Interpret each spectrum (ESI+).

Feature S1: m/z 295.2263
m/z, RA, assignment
67.0544, 66, C5H7+
69.0700, 32, C5H9+
71.0855, 35, C5H11+
79.0543, 38, C6H7+
81.0699, 59, C6H9+
91.0543, 31, C7H7+
93.0699, 51, C7H9+
95.0856, 44, C7H11+
107.0855, 31, C8H11+
277.2166, 100, C18H29O2+ (H2O lost)
Assignment: Ion formula C18H31O3+; adduct and structure open. (p = 1.00). Elutes at 348 s.

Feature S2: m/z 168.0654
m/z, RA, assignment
96.0444, 22, C5H6NO+ (C3H4O2 lost)
98.0601, 32, C5H8NO+ (C3H2O2 lost)
120.0808, 17, 
126.0551, 100, C6H8NO2+ (C2H2O lost)
127.0503, 15, 
138.0550, 27, C7H8NO2+ (CH2O lost)
140.0818, 15, 
140.9513, 19, 
150.0549, 21, C8H8NO2+ (H2O lost)
168.0648, 25, precursor
Assignment: Ion formula C8H10NO3+; adduct and structure open. (p = 0.99). Elutes at 341 s.

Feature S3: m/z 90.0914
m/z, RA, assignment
56.9651, 13, 
57.0576, 2, 
70.0652, 8, 
72.0443, 1, 
72.0808, 100, C4H10N+ (H2O lost)
72.9372, 2, 
79.0179, 2, 
87.0041, 2, 
90.0913, 49, precursor
Assignment: Likely formula C4H11NO ([M+H]+, ion C4H12NO+). (p = 0.99). Elutes at 395 s.
Possible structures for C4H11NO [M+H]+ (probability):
Dimethylethanolamine, CN(C)CCO: 50%
other: 50%

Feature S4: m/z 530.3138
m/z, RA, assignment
105.0700, 12, C8H9+
107.0856, 12, C8H11+
126.0220, 81, C2H8NO3S+
143.0856, 10, C11H11+
145.1013, 29, C11H13+
157.1009, 11, C12H13+
159.1167, 14, C12H15+
351.2683, 23, C25H35O+
476.2828, 100, 
494.2967, 11, 
Assignment: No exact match. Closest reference: Taurocholic acid, CC(CCC(=O)NCCS(=O)(=O)O)C1CCC2C3C(O)CC4CC(O)CCC4(C)C3CC(O)C12C ([M+H]+ 516.2990), shifted by +14.0157 (+CH2). (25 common, 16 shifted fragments) That gives C27H47NO7S ([M+H]+). The scaffold is a hypothesis. Elutes at 343 s.

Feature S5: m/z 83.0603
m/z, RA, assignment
54.0341, 1, C3H4N+ (CH3N lost)
55.0546, 6, 
56.0498, 12, C3H6N+ (HCN lost)
62.8964, 1, 
68.0457, 1, 
80.0469, 1, 
83.0603, 100, precursor
Assignment: Likely formula C4H6N2 ([M+H]+, ion C4H7N2+). (p = 0.91). Elutes at 358 s.
Possible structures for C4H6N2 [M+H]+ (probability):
Fomepizole, Cc1cn[nH]c1: 17%
4-methylimidazole, Cc1cnc[nH]1: 4%
other: 79%

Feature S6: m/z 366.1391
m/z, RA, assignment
60.0447, 29, C2H6NO+
84.0444, 30, C4H6NO+
96.0444, 28, C5H6NO+
98.0601, 29, C5H8NO+
126.0550, 68, C6H8NO2+
138.0550, 93, C7H8NO2+
144.0655, 79, C6H10NO3+
186.0761, 100, C8H12NO4+
204.0867, 82, C8H14NO5+
366.1376, 22, precursor
Assignment: Ion formula C14H24NO10+; adduct and structure open. (p = 1.00). Elutes at 343 s.

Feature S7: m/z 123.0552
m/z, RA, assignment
53.0390, 2, C4H5+ (C2H2N2O lost)
67.0543, 1, 
78.0339, 1, C5H4N+ (CH3NO lost)
80.0495, 24, C5H6N+ (HNCO lost)
81.0699, 2, 
95.0492, 15, 
96.0444, 7, C5H6NO+ (HCN lost)
105.0447, 1, C6H5N2+ (H2O lost)
106.0287, 2, C6H4NO+ (NH3 lost)
123.0553, 100, precursor
Assignment: Level 3: C6H6N2O | [M+H]+ | Nicotinamide or isomer | c1cncc(C(=N)O)c1 The isomer Isonicotinamide (NC(=O)c1ccncc1) fits about as well. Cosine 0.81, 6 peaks. Elutes at 341 s.

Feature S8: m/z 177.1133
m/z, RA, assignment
54.0341, 13, C3H4N+
95.0604, 32, C5H7N2+ (C4H6N2 lost)
97.0761, 12, C5H9N2+ (C4H4N2 lost)
109.0761, 21, C6H9N2+ (C3H4N2 lost)
122.0713, 22, C6H8N3+ (C3H5N lost)
134.0711, 13, C7H8N3+ (C2H5N lost)
136.0871, 48, C7H10N3+ (C2H3N lost)
137.0948, 21, C7H11N3+•
150.1025, 13, C8H12N3+ (HCN lost)
177.1138, 100, precursor
Assignment: Ion formula C9H13N4+; adduct and structure open. (p = 1.00). Elutes at 328 s.

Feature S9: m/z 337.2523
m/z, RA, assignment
81.0699, 9, C6H9+
95.0855, 7, C7H11+
143.0856, 8, C11H11+
157.1012, 8, C12H13+
171.1167, 8, C13H15+
183.1169, 14, C14H15+
209.1325, 81, C16H17+
227.1430, 29, C16H19O+
319.2418, 40, C24H31+ (H2O lost)
337.2518, 100, precursor
Assignment: Ion formula probably C24H33O+. (p = 0.84). Elutes at 344 s.

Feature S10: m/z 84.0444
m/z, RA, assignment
53.0025, 1, 
55.0546, 2, 
56.0498, 38, C3H6N+ (CO lost)
67.0543, 2, 
69.0574, 1, 
84.0444, 100, precursor
Assignment: Ion formula C4H6NO+; adduct and structure open. May be an in-source fragment. (p = 0.99). Elutes at 403 s.

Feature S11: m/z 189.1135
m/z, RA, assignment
66.0339, 19, C4H4N+
72.0808, 71, C4H10N+
86.0963, 34, 
106.9047, 40, 
107.0605, 51, C6H7N2+ (C4H6N2 lost)
120.0806, 16, C8H10N+ (C2H3N3 lost)
144.0808, 14, 
148.0868, 55, C8H10N3+ (C2H3N lost)
172.0874, 12, C10H10N3+ (NH3 lost)
189.1142, 100, precursor
Assignment: Ion formula probably C10H13N4+. May be an in-source fragment. (p = 0.65). Elutes at 336 s.

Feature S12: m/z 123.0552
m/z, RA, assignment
53.0389, 1, C4H5+ (C2H2N2O lost)
67.0542, 1, 
78.0339, 1, C5H4N+ (CH3NO lost)
80.0494, 25, C5H6N+ (HNCO lost)
95.0491, 11, 
96.0443, 7, C5H6NO+ (HCN lost)
105.0448, 1, C6H5N2+ (H2O lost)
106.0287, 2, C6H4NO+ (NH3 lost)
106.0730, 1, 
123.0552, 100, precursor
Assignment: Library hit: Nicotinamide; C6H6N2O; [M+H]+; N=C(O)c1cccnc1. Could also be Isonicotinamide (NC(=O)c1ccncc1). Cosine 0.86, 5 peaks. Elutes at 404 s.

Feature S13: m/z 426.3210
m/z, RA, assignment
81.0698, 6, C6H9+
93.0698, 5, C7H9+
107.0855, 11, C8H11+
131.0855, 5, C10H11+
145.1013, 11, C11H13+
157.1015, 5, C12H13+
159.1167, 11, C12H15+
355.2216, 5, 
355.2630, 100, C24H35O2+ (H9NO3 lost)
373.2740, 45, C24H37O3+ (2 H2O + NH3 lost)
Assignment: cholic acid, C24H40O5, [M+NH4]+, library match (level 2). SMILES CC(CCC(=O)O)C1CCC2C3C(O)CC4CC(O)CCC4(C)C3CC(O)C12C. Elutes at 407 s.

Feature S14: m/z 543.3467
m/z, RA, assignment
59.0494, 12, 
69.0699, 7, C5H9+
81.0698, 27, C6H9+
93.0698, 13, C7H9+
107.0854, 11, C8H11+
119.0855, 8, C9H11+
126.0218, 40, C2H8NO3S+
147.1166, 7, C11H15+
201.1638, 7, C15H21+
464.2830, 100, C26H42NO4S+ (C2H9NO2 lost)
Assignment: Level 3: related to the [M+NH4]+ ion of Taurochenodeoxycholic acid, CC(CCC(=O)NCCS(=O)(=O)O)C1CCC2C3C(O)CC4CC(O)CCC4(C)C3CCC12C, with +C2H2 (+26.0157 Da). 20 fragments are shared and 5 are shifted. Ion C28H51N2O6S+, neutral C28H47NO6S. Reads as C2H2 more (two carbons and a double bond). The scaffold is a hypothesis. Elutes at 332 s.

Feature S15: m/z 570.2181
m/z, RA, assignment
159.1171, 9, C12H15+
253.1951, 19, C19H25+
290.0145, 7, C9H8NO10+
498.1770, 7, C26H28NO9+ (H8O4 lost)
500.1574, 9, 
514.1719, 13, 
516.1870, 100, C26H30NO10+ (3 H2O lost)
534.1984, 41, C26H32NO11+ (2 H2O lost)
552.2079, 46, C26H34NO12+ (H2O lost)
570.2179, 65, precursor
Assignment: Formula only (level 4): ion C26H36NO13+; adduct uncertain. Elutes at 351 s.

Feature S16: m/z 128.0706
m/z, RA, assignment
55.0545, 20, C4H7+ (C2H3NO2 lost)
57.0450, 15, 
70.0652, 4, 
72.0808, 3, 
82.0651, 100, C5H8N+ (CH2O2 lost)
86.0600, 7, C4H8NO+ (C2H2O lost)
100.0756, 15, C5H10NO+ (CO lost)
110.0601, 4, C6H8NO+ (H2O lost)
111.0439, 3, 
128.0706, 56, precursor
Assignment: Ion formula C6H10NO2+; adduct and structure open. (p = 1.00). Elutes at 408 s.

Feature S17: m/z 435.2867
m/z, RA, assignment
57.0338, 5, C3H5O+
57.0702, 6, C4H9+
67.0543, 7, C5H7+
81.0699, 9, C6H9+
83.0855, 5, C6H11+
95.0855, 10, C7H11+
97.1013, 3, 
109.1013, 6, C8H13+
112.9998, 100, CH6O4P+
169.0260, 82, C4H10O5P+
Assignment: Likely formula C22H43O6P ([M+H]+, ion C22H44O6P+). (p = 0.98). Elutes at 338 s.
Possible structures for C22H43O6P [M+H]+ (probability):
CCCCCCCCC=CCCCCCCC=COCC(O)COP(=O)(O)OC (in silico): 15%
other: 85%

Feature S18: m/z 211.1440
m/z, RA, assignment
70.0652, 61, C4H8N+
72.0808, 6, 
81.0699, 6, 
86.0964, 41, C5H12N+
95.0855, 7, 
98.0600, 22, C5H8NO+
114.0913, 6, C6H12NO+ (C5H7NO lost)
138.1278, 9, C9H16N+ (C2H3NO2 lost)
183.1492, 10, C10H19N2O+ (CO lost)
211.1441, 100, precursor
Assignment: C11H18N2O2, [M+H]+: Cyclo(proline-leucine) or an isomer (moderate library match). C1(CC(C)C)NC(=O)C2CCCN2C1=O. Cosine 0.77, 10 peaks. Elutes at 412 s.

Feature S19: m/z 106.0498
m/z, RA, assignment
60.0447, 100, C2H6NO+ (CH2O2 lost)
61.0109, 1, 
64.9274, 10, 
70.0288, 2, 
79.0543, 1, 
88.0393, 15, C3H6NO2+ (H2O lost)
89.0419, 2, 
96.0445, 2, 
106.0498, 4, precursor
Assignment: Likely formula C3H7NO3 ([M+H]+, ion C3H8NO3+). (p = 0.99). Elutes at 359 s.
Possible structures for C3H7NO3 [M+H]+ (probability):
SERINE, NC(CO)C(=O)O: 50%
other: 50%

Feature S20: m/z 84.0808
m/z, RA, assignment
53.0025, 1, 
55.0546, 2, C4H7+ (CH3N lost)
56.0498, 48, C3H6N+ (C2H4 lost)
67.0543, 2, C5H7+ (NH3 lost)
69.0574, 1, 
82.0651, 1, 
84.0807, 100, precursor
Assignment: Ion formula C5H10N+; adduct and structure open. (p = 1.00). Elutes at 381 s.
Possible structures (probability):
Prolinol, OCC1CCCN1 as [M+H-H2O]+: 15%
piperidin-3-ol, OC1CCCNC1 as [M+H-H2O]+: 10%
Tetrahydropyridine, C1=CNCCC1 as [M+H]+: 5%
other: 70%

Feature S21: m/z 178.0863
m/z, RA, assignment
58.0655, 16, C3H8N+
88.0216, 13, 
91.0543, 35, C7H7+ (C3H5NO2 lost)
105.0699, 16, C8H9+ (C2H3NO2 lost)
119.0491, 39, C8H7O+ (C2H5NO lost)
130.0650, 14, C9H8N+ (CH4O2 lost)
132.0808, 100, C9H10N+ (CH2O2 lost)
150.0548, 14, C8H8NO2+ (C2H4 lost)
150.0661, 20, 
178.0856, 15, precursor
Assignment: Ion formula C10H12NO2+; adduct and structure open. (p = 0.99). Elutes at 340 s.

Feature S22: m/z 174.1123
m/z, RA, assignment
72.0808, 15, C4H10N+
84.0444, 40, C4H6NO+ (C4H10O2 lost)
86.0964, 100, C5H12N+ (C3H4O3 lost)
113.9637, 21, 
118.0649, 16, 
123.9549, 15, 
128.0707, 15, C6H10NO2+ (C2H6O lost)
128.1071, 47, C7H14NO+ (CH2O2 lost)
132.9552, 22, 
146.0601, 66, 
Assignment: Likely formula C8H15NO3 ([M+H]+, ion C8H16NO3+). (p = 0.94). Elutes at 356 s.
Possible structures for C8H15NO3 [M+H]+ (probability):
N-acetyl-l-leucine, CC(=O)NC(CC(C)C)C(=O)O: 22%
N-Acetyl-allo-isoleucine, CCC(C)C(NC(C)=O)C(=O)O: 16%
N-acetyl-d-norleucine, CCCCC(NC(C)=O)C(=O)O: 5%
other: 57%

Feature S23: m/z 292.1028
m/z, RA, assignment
60.0446, 21, C2H6NO+
121.0285, 100, C7H5O2+
150.0552, 12, C8H8NO2+
151.0391, 24, C8H7O3+
167.0339, 52, C8H7O4+
197.0447, 32, C9H9O5+ (C2H9NO3 lost)
214.0708, 12, C9H12NO5+ (C2H6O3 lost)
232.0826, 12, C9H14NO6+ (C2H4O2 lost)
274.0923, 54, C11H16NO7+ (H2O lost)
292.1029, 28, precursor
Assignment: Ion formula C11H18NO8+; adduct and structure open. (p = 1.00). Elutes at 417 s.

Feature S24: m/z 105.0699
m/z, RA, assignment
51.0232, 1, 
53.0390, 12, C4H5+ (C4H4 lost)
59.0688, 3, 
60.0448, 1, 
77.0386, 3, C6H5+ (C2H4 lost)
79.0542, 39, C6H7+ (C2H2 lost)
87.0996, 1, 
95.0492, 11, 
103.0542, 26, 
105.0699, 100, precursor
Assignment: Ion formula C8H9+; adduct and structure open. (p = 1.00). Elutes at 401 s.

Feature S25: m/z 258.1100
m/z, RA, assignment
60.0810, 8, C3H10N+
71.0731, 1, 
86.0964, 17, C5H12N+
98.9840, 2, 
104.1070, 100, C5H14NO+
124.9999, 25, C2H6O4P+
184.0737, 10, C5H15NO4P+ (C3H6O2 lost)
258.1102, 27, precursor
Assignment: Ion formula C8H21NO6P+; adduct and structure open. (p = 1.00). Elutes at 337 s.

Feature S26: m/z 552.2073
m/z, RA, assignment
143.0856, 6, C11H11+
159.1168, 7, C12H15+
253.1951, 23, C19H25+
282.0089, 6, C7H8NO11+
290.0146, 6, C9H8NO10+
500.1552, 11, C25H26NO10+ (CH8O2 lost)
514.1705, 16, 
516.1868, 100, C26H30NO10+ (2 H2O lost)
534.1971, 55, C26H32NO11+ (H2O lost)
552.2076, 46, precursor
Assignment: Level 4: C26H34NO12+. Elutes at 361 s.

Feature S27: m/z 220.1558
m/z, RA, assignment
56.0497, 47, C3H6N+
70.0653, 40, C4H8N+
95.0603, 38, C5H7N2+
112.0868, 40, C5H10N3+
136.0868, 42, C7H10N3+ (C4H8N2 lost)
137.0820, 84, C6H9N4+ (C5H9N lost)
161.0817, 41, C8H9N4+ (C3H9N lost)
178.1086, 50, C8H12N5+ (C3H6 lost)
179.0928, 69, 
220.1555, 100, precursor
Assignment: Ion formula C11H18N5+; adduct and structure open. This ion alone may not settle the call. (p = 0.98). Elutes at 328 s.

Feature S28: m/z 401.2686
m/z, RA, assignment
93.0698, 22, C7H9+
95.0856, 29, C7H11+
97.0650, 25, C6H9O+
105.0700, 25, C8H9+
107.0855, 21, C8H11+
119.0857, 20, C9H11+
133.1011, 24, C10H13+
147.1170, 13, C11H15+
355.2635, 100, C24H35O2+ (CH2O2 lost)
401.2677, 13, precursor
Assignment: Likely formula C25H36O4 ([M+H]+, ion C25H37O4+). (p = 0.82). Elutes at 411 s.
Possible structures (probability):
CC(CCC(=O)O)C1CCC2C3CCC4CC(=O)C(C=O)=CC4(C)C3CCC12C as [M+H]+: 18%
CC(CCC(=O)O)C1CCC2C3C(C=O)CC4=CC(=O)CCC4(C)C3CCC12C as [M+H]+ (in silico): 7%
CC(CCC(=O)O)C1CCC2C3CCC4CC(OC=O)CCC4(C)C3C(=O)CC12C as [M+H-H2O]+: 4%
other: 71%

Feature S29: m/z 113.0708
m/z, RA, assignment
54.0342, 22, C3H4N+ (C2H5NO lost)
69.0336, 38, C4H5O+ (CH4N2 lost)
70.0289, 39, C3H4NO+ (C2H5N lost)
70.0652, 11, C4H8N+ (HNCO lost)
83.0604, 100, C4H7N2+ (CH2O lost)
90.0007, 13, 
95.0603, 10, C5H7N2+ (H2O lost)
96.0080, 23, 
96.0807, 11, 
113.0710, 38, precursor
Assignment: Likely formula C5H8N2O ([M+H]+, ion C5H9N2O+). (p = 0.72). Elutes at 330 s.
Possible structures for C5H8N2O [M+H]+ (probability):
2H-pyrimidin-1-ylmethanol, OCN1C=CC=NC1: 13%
other: 87%

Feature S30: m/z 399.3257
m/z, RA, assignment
67.0544, 31, C5H7+
81.0700, 39, C6H9+
93.0700, 27, C7H9+
95.0855, 40, C7H11+
105.0701, 32, C8H9+
107.0856, 30, C8H11+
109.1013, 52, C8H13+
145.1012, 28, C11H13+
381.3149, 100, C27H41O+ (H2O lost)
399.3237, 75, precursor
Assignment: Ion formula C27H43O2+; adduct and structure open. (p = 1.00). Elutes at 345 s.

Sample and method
Source: Mus musculus
Mass spectrometer: Q Exactive
Material: small intestine contents
Method: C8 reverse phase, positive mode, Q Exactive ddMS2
Time: 12 days post infection
Treatment: Trypanosoma cruzi infection
Project: Mice GIMap Small-Intestine Positive
Accession: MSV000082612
